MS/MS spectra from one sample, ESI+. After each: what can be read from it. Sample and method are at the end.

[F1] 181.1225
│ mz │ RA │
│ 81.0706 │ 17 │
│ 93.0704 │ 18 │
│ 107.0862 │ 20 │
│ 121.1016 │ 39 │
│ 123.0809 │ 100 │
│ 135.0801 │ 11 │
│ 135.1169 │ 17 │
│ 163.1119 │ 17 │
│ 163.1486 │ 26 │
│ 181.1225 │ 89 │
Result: Composition C11H17O2+; not identified further. Confidence 1.00. Eluted at 882 s.
Fragment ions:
81.0706 C6H9+
93.0704 C7H9+
107.0862 C8H11+
121.1016 C9H13+
123.0809 C8H11O+
135.0801 C9H11O+
135.1169 C10H15+
163.1119 C11H15O+
181.1225 C11H17O2+ (precursor)

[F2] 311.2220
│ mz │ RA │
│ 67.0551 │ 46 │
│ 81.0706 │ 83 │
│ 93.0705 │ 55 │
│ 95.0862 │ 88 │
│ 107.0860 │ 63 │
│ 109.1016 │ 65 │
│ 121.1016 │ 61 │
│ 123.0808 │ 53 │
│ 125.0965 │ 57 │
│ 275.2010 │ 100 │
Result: Composition C18H31O4+; not identified further. Confidence 1.00. Eluted at 883 s.
Fragment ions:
67.0551 C5H7+
81.0706 C6H9+
93.0705 C7H9+
95.0862 C7H11+
107.0860 C8H11+
109.1016 C8H13+
121.1016 C9H13+
123.0808 C8H11O+
125.0965 C8H13O+
275.2010 C18H27O2+

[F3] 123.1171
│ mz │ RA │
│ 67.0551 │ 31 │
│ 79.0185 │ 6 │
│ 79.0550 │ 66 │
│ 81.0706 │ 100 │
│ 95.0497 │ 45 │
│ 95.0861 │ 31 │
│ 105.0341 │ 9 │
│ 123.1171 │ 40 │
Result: Composition C9H15+; not identified further. Confidence 1.00. Eluted at 883 s.
Fragment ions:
67.0551 C5H7+
79.0550 C6H7+
81.0706 C6H9+
95.0861 C7H11+
123.1171 C9H15+ (precursor)

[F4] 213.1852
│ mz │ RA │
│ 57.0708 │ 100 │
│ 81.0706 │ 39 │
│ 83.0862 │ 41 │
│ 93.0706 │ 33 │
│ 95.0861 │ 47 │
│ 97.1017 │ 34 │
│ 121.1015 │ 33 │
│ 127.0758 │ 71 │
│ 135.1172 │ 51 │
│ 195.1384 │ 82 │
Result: Likely formula C13H24O2 ([M+H]+, ion C13H25O2+). Confidence 0.95. Eluted at 883 s.
Fragment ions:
57.0708 C4H9+
81.0706 C6H9+
83.0862 C6H11+
93.0706 C7H9+
95.0861 C7H11+
97.1017 C7H13+
127.0758 C7H11O2+
135.1172 C10H15+

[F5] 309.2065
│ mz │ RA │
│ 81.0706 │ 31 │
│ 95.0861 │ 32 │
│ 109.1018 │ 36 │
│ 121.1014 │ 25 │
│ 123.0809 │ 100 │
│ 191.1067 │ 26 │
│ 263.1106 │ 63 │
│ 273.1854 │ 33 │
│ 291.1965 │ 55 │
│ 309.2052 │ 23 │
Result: Composition C18H29O4+; not identified further. Confidence 1.00. Eluted at 883 s.
Fragment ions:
81.0706 C6H9+
95.0861 C7H11+
109.1018 C8H13+
121.1014 C9H13+
123.0809 C8H11O+
191.1067 C12H15O2+
273.1854 C18H25O2+
291.1965 C18H27O3+
309.2052 C18H29O4+ (precursor)

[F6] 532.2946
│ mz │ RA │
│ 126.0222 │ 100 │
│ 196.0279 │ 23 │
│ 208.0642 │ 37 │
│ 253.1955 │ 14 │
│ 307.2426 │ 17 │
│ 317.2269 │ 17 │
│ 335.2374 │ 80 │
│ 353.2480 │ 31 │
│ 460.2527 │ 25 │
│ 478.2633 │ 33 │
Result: Likely formula C26H45NO8S ([M+H]+, ion C26H46NO8S+). Confidence 0.96. Eluted at 884 s.
Candidates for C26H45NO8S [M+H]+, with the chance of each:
CC(CCC(=O)NCCS(=O)(=O)O)C1CCC2(O)C3C(O)CC4CC(O)CC(O)C4(C)C3CCC12C, p=0.04
CC(CCC(=O)NCCS(=O)(=O)O)C1CCC2C3C(O)C(O)C4CC(O)CCC4(C)C3CC(O)C12C (in silico), p=0.03
CC(CCC(=O)NCCS(=O)(=O)O)C1C(O)CC2C3C(O)C(O)C4CC(O)CCC4(C)C3CCC21C (in silico), p=0.03
not listed, p=0.90
Fragment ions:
126.0222 C2H8NO3S+
196.0279 C5H10NO5S+
208.0642 C7H14NO4S+
253.1955 C19H25+
307.2426 C23H31+
317.2269 C24H29+
335.2374 C24H31O+
353.2480 C24H33O2+
460.2527 C26H38NO4S+
478.2633 C26H40NO5S+

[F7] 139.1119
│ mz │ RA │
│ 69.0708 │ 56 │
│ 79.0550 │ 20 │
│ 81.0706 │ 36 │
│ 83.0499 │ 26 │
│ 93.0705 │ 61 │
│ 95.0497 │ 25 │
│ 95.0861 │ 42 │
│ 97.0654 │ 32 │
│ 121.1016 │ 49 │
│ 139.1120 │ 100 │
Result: Composition C9H15O+; not identified further. Confidence 1.00. Eluted at 884 s.
Fragment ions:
69.0708 C5H9+
79.0550 C6H7+
81.0706 C6H9+
83.0499 C5H7O+
93.0705 C7H9+
95.0497 C6H7O+
95.0861 C7H11+
97.0654 C6H9O+
121.1016 C9H13+
139.1120 C9H15O+ (precursor)

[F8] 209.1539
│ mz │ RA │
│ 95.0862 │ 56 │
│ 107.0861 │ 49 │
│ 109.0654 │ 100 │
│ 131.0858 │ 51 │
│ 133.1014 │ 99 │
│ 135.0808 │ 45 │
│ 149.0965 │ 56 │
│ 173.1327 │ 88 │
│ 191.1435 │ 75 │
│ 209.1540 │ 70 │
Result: Composition C13H21O2+; not identified further. Confidence 1.00. Eluted at 884 s.
Fragment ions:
95.0862 C7H11+
107.0861 C8H11+
109.0654 C7H9O+
131.0858 C10H11+
133.1014 C10H13+
135.0808 C9H11O+
149.0965 C10H13O+
173.1327 C13H17+
191.1435 C13H19O+
209.1540 C13H21O2+ (precursor)

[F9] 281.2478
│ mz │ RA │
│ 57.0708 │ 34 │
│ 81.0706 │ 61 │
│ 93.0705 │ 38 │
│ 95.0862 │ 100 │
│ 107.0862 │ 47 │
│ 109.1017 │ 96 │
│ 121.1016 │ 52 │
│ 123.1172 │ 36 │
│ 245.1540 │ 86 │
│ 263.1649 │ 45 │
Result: Composition C18H33O2+; not identified further. Confidence 1.00. Eluted at 885 s.
Fragment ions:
57.0708 C4H9+
81.0706 C6H9+
93.0705 C7H9+
95.0862 C7H11+
107.0862 C8H11+
109.1017 C8H13+
121.1016 C9H13+
123.1172 C9H15+

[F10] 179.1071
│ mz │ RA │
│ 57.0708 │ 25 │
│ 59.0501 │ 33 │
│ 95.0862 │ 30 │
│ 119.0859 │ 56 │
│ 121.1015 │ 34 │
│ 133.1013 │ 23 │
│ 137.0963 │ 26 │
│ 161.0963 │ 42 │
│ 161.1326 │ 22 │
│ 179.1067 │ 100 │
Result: Composition C11H15O2+; not identified further. Confidence 1.00. Eluted at 885 s.
Fragment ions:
57.0708 C4H9+
59.0501 C3H7O+
95.0862 C7H11+
119.0859 C9H11+
121.1015 C9H13+
133.1013 C10H13+
137.0963 C9H13O+
161.0963 C11H13O+
179.1067 C11H15O2+ (precursor)

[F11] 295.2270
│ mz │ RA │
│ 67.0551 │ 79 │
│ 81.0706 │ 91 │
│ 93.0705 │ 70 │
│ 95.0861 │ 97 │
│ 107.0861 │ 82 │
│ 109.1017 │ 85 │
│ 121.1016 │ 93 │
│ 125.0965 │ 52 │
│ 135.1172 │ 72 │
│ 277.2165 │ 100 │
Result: Composition C18H31O3+; not identified further. Confidence 1.00. Eluted at 886 s.
Fragment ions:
67.0551 C5H7+
81.0706 C6H9+
93.0705 C7H9+
95.0861 C7H11+
107.0861 C8H11+
109.1017 C8H13+
121.1016 C9H13+
125.0965 C8H13O+
135.1172 C10H15+
277.2165 C18H29O2+

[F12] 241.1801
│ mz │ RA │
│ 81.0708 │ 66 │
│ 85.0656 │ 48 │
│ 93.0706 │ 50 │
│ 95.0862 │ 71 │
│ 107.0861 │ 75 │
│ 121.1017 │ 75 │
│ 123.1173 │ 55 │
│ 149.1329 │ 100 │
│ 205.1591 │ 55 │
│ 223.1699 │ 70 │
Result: Composition C14H25O3+; not identified further. Confidence 0.98. Eluted at 887 s.
Fragment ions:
81.0708 C6H9+
85.0656 C5H9O+
93.0706 C7H9+
95.0862 C7H11+
107.0861 C8H11+
121.1017 C9H13+
123.1173 C9H15+
149.1329 C11H17+
205.1591 C14H21O+
223.1699 C14H23O2+

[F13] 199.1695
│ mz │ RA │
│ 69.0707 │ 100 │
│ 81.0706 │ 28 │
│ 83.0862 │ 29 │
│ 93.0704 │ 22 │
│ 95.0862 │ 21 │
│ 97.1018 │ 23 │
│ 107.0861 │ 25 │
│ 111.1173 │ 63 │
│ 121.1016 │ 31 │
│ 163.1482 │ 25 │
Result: Likely formula C12H22O2 ([M+H]+, ion C12H23O2+). Confidence 0.99. Eluted at 888 s.
Fragment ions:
69.0707 C5H9+
81.0706 C6H9+
83.0862 C6H11+
93.0704 C7H9+
95.0862 C7H11+
97.1018 C7H13+
107.0861 C8H11+
111.1173 C8H15+
121.1016 C9H13+
163.1482 C12H19+

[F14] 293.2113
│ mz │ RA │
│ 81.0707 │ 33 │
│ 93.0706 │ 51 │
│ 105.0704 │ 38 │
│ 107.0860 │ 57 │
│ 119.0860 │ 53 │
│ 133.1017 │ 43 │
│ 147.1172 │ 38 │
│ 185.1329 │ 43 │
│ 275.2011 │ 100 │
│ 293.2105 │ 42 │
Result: Composition C18H29O3+; not identified further. Confidence 1.00. Eluted at 889 s.
Fragment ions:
81.0707 C6H9+
93.0706 C7H9+
105.0704 C8H9+
107.0860 C8H11+
119.0860 C9H11+
133.1017 C10H13+
147.1172 C11H15+
275.2011 C18H27O2+
293.2105 C18H29O3+ (precursor)

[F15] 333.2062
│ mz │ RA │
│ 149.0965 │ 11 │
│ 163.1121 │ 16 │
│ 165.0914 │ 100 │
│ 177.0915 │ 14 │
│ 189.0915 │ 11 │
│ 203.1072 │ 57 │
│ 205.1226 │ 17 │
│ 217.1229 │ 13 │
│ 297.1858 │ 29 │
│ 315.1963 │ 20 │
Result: Composition C20H29O4+; not identified further. Confidence 1.00. Eluted at 889 s.
Fragment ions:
149.0965 C10H13O+
163.1121 C11H15O+
165.0914 C10H13O2+
177.0915 C11H13O2+
189.0915 C12H13O2+
203.1072 C13H15O2+
205.1226 C13H17O2+
217.1229 C14H17O2+
297.1858 C20H25O2+
315.1963 C20H27O3+

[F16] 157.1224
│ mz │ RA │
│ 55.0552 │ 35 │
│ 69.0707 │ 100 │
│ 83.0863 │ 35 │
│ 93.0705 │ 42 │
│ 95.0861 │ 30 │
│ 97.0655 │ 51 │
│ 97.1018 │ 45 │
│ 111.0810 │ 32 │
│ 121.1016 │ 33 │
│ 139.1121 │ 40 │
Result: Likely formula C9H16O2 ([M+H]+, ion C9H17O2+). Confidence 0.96. Eluted at 890 s.
Candidates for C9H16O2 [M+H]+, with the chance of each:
Hept-trans-2-en-1-yl acetate, CCCCC=CCOC(C)=O, p=0.04
hex-2-en-1-yl propanoate, CCCC=CCOC(=O)CC, p=0.04
Delta-nonalactone, CCCCC1CCCC(=O)O1, p=0.04
Allyl hexanoate, C=CCOC(=O)CCCCC, p=0.03
not listed, p=0.85
Fragment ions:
55.0552 C4H7+
69.0707 C5H9+
83.0863 C6H11+
93.0705 C7H9+
95.0861 C7H11+
97.0655 C6H9O+
97.1018 C7H13+
111.0810 C7H11O+
121.1016 C9H13+
139.1121 C9H15O+

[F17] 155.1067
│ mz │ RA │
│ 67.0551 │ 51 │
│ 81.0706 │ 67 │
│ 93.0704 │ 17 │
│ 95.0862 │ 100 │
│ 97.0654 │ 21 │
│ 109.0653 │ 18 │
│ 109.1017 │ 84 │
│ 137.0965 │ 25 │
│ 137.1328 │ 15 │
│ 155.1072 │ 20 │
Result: Likely formula C9H14O2 ([M+H]+, ion C9H15O2+). Confidence 0.82. Eluted at 890 s.
Candidates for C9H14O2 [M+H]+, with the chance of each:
5-pent-1-enyloxolan-2-one, CCCC=CC1CCC(=O)O1, p=0.21
not listed, p=0.79
Fragment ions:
67.0551 C5H7+
81.0706 C6H9+
93.0704 C7H9+
95.0862 C7H11+
97.0654 C6H9O+
109.0653 C7H9O+
109.1017 C8H13+
137.0965 C9H13O+
155.1072 C9H15O2+ (precursor)

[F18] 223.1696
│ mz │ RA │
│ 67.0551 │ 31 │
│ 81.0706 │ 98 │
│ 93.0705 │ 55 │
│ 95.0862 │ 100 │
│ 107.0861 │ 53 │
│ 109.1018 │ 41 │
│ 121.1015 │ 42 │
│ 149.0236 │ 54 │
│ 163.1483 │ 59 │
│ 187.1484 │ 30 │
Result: Composition C14H23O2+; not identified further. Confidence 1.00. Eluted at 891 s.
Fragment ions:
67.0551 C5H7+
81.0706 C6H9+
93.0705 C7H9+
95.0862 C7H11+
107.0861 C8H11+
109.1018 C8H13+
121.1015 C9H13+
163.1483 C12H19+
187.1484 C14H19+

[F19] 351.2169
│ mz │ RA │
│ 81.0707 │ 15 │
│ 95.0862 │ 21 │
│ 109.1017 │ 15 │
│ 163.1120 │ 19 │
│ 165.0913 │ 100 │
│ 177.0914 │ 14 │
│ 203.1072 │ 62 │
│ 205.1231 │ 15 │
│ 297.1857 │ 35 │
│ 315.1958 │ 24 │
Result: Likely formula C20H30O5 ([M+H]+, ion C20H31O5+). Confidence 0.93. Eluted at 891 s.
Fragment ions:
81.0707 C6H9+
95.0862 C7H11+
109.1017 C8H13+
163.1120 C11H15O+
165.0913 C10H13O2+
177.0914 C11H13O2+
203.1072 C13H15O2+
205.1231 C13H17O2+
297.1857 C20H25O2+
315.1958 C20H27O3+

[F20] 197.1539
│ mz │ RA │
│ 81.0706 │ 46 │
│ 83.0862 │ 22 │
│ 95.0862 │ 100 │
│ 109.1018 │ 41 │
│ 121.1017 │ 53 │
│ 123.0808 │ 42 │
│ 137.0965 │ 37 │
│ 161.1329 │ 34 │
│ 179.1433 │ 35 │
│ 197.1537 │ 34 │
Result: Composition C12H21O2+; not identified further. Confidence 1.00. Eluted at 891 s.
Fragment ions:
81.0706 C6H9+
83.0862 C6H11+
95.0862 C7H11+
109.1018 C8H13+
121.1017 C9H13+
123.0808 C8H11O+
137.0965 C9H13O+
161.1329 C12H17+
179.1433 C12H19O+
197.1537 C12H21O2+ (precursor)

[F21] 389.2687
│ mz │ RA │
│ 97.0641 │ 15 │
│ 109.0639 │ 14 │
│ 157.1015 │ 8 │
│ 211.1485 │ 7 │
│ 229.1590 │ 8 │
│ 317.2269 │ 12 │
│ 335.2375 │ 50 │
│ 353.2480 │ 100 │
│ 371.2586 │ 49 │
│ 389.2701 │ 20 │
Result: Composition C24H37O4+; not identified further. Confidence 1.00. Eluted at 893 s.
Fragment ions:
157.1015 C12H13+
211.1485 C16H19+
229.1590 C16H21O+
317.2269 C24H29+
335.2375 C24H31O+
353.2480 C24H33O2+
371.2586 C24H35O3+
389.2701 C24H37O4+ (precursor)

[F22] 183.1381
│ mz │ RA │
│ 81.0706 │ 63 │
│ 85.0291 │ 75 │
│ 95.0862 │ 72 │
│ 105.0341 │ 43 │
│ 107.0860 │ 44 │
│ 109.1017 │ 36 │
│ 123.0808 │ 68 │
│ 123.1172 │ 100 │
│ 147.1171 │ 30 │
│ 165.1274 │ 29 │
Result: Likely formula C11H18O2 ([M+H]+, ion C11H19O2+). Confidence 0.94. Eluted at 893 s.
Fragment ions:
81.0706 C6H9+
85.0291 C4H5O2+
95.0862 C7H11+
107.0860 C8H11+
109.1017 C8H13+
123.0808 C8H11O+
123.1172 C9H15+
147.1171 C11H15+
165.1274 C11H17O+

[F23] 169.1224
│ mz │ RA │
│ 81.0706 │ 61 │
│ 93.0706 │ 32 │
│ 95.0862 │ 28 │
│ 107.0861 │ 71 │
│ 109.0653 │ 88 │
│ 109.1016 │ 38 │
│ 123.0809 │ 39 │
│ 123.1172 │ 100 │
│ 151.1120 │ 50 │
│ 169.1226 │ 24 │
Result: Composition C10H17O2+; not identified further. Confidence 1.00. Eluted at 893 s.
Fragment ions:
81.0706 C6H9+
93.0706 C7H9+
95.0862 C7H11+
107.0861 C8H11+
109.0653 C7H9O+
109.1016 C8H13+
123.0809 C8H11O+
123.1172 C9H15+
151.1120 C10H15O+
169.1226 C10H17O2+ (precursor)

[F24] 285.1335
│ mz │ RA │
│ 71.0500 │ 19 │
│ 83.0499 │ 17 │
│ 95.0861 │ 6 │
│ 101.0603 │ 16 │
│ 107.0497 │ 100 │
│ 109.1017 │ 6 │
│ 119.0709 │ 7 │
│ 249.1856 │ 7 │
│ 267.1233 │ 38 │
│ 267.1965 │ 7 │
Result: Likely formula C14H20O6 ([M+H]+, ion C14H21O6+). Class: Fatty Acyls. Confidence 1.00. Eluted at 893 s.
Candidates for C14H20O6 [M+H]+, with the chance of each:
O=C(CCc1ccc(O)cc1)OCC(CO)(CO)CO (in silico), p=0.12
not listed, p=0.88
Fragment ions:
71.0500 C4H7O+
83.0499 C5H7O+
95.0861 C7H11+
101.0603 C5H9O2+
107.0497 C7H7O+
109.1017 C8H13+
119.0709 C5H11O3+
267.1233 C14H19O5+

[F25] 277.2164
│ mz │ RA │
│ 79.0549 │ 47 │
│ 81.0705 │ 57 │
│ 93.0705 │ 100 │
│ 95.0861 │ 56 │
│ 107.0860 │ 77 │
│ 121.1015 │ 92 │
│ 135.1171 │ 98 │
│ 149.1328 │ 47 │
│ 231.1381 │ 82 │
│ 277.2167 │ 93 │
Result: Composition C18H29O2+; not identified further. Confidence 1.00. Eluted at 894 s.
Fragment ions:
79.0549 C6H7+
81.0705 C6H9+
93.0705 C7H9+
95.0861 C7H11+
107.0860 C8H11+
121.1015 C9H13+
135.1171 C10H15+
149.1328 C11H17+
277.2167 C18H29O2+ (precursor)

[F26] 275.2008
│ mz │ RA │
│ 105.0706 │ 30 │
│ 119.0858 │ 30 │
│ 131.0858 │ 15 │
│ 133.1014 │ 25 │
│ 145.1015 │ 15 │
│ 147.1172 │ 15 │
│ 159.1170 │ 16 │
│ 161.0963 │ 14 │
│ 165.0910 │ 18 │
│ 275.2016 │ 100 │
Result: Composition C18H27O2+; not identified further. Class: Fatty Acyls. Confidence 1.00. Eluted at 895 s.
Fragment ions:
105.0706 C8H9+
119.0858 C9H11+
131.0858 C10H11+
133.1014 C10H13+
145.1015 C11H13+
147.1172 C11H15+
159.1170 C12H15+
161.0963 C11H13O+
165.0910 C10H13O2+
275.2016 C18H27O2+ (precursor)

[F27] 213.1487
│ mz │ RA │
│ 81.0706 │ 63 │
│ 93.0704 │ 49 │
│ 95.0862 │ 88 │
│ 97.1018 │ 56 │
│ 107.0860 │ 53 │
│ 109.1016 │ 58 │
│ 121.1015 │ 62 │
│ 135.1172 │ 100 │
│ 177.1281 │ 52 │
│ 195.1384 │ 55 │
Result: Composition C12H21O3+; not identified further. Confidence 1.00. Eluted at 895 s.
Fragment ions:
81.0706 C6H9+
93.0704 C7H9+
95.0862 C7H11+
97.1018 C7H13+
107.0860 C8H11+
109.1016 C8H13+
121.1015 C9H13+
135.1172 C10H15+
177.1281 C12H17O+
195.1384 C12H19O2+

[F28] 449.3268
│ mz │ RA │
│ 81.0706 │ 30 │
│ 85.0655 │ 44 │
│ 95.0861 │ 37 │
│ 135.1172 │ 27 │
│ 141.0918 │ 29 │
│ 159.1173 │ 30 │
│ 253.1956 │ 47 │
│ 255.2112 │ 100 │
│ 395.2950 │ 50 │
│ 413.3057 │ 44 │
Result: Best ion formula, uncertain: C27H45O5+. Confidence 0.50. Eluted at 895 s.
Candidates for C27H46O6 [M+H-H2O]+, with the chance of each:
CC(CCC(O)C(C)C1C(O)CC2C3C(O)CC4CC(O)CCC4(C)C3CCC21C)C(=O)O, p=0.13
not listed, p=0.87
Fragment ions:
81.0706 C6H9+
85.0655 C5H9O+
95.0861 C7H11+
135.1172 C10H15+
141.0918 C8H13O2+
159.1173 C12H15+
255.2112 C19H27+
395.2950 C27H39O2+
413.3057 C27H41O3+

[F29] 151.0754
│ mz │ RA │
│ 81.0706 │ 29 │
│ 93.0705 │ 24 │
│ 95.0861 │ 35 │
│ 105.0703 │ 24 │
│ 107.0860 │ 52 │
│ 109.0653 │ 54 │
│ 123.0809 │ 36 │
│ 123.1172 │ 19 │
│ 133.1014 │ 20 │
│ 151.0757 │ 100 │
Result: Composition C9H11O2+; not identified further. Confidence 1.00. Eluted at 896 s.
Fragment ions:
81.0706 C6H9+
93.0705 C7H9+
95.0861 C7H11+
105.0703 C8H9+
107.0860 C8H11+
109.0653 C7H9O+
123.0809 C8H11O+
151.0757 C9H11O2+ (precursor)

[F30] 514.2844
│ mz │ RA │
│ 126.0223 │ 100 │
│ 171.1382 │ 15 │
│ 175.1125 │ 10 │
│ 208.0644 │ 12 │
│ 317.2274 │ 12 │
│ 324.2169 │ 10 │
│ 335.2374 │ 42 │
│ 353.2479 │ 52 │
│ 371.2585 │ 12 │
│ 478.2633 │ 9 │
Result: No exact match. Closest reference: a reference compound, CC(CCC(=O)NCCS(=O)(=O)O)C1CCC2C3C=CC4CC(=O)CCC4(C)C3CC(O)C12C ([M+H]+ 496.2727), shifted by +18.0106 (+H2O). Ion formula C26H44NO7S+. Treat the relationship as a lead only. Eluted at 896 s.
Fragment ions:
126.0223 C2H8NO3S+
175.1125 C12H15O+
208.0644 C7H14NO4S+
317.2274 C24H29+
335.2374 C24H31O+
353.2479 C24H33O2+
371.2585 C24H35O3+
478.2633 C26H40NO5S+

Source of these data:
Source: Mus musculus
Mass spectrometer: Q-Exactive
Study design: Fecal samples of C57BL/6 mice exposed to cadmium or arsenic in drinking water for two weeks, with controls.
Strain: C57BL/6
Material: feces
Medium: drinking water
Time: 2 weeks exposure
Method: nanoLC Q-Exactive positive DDA
Dataset: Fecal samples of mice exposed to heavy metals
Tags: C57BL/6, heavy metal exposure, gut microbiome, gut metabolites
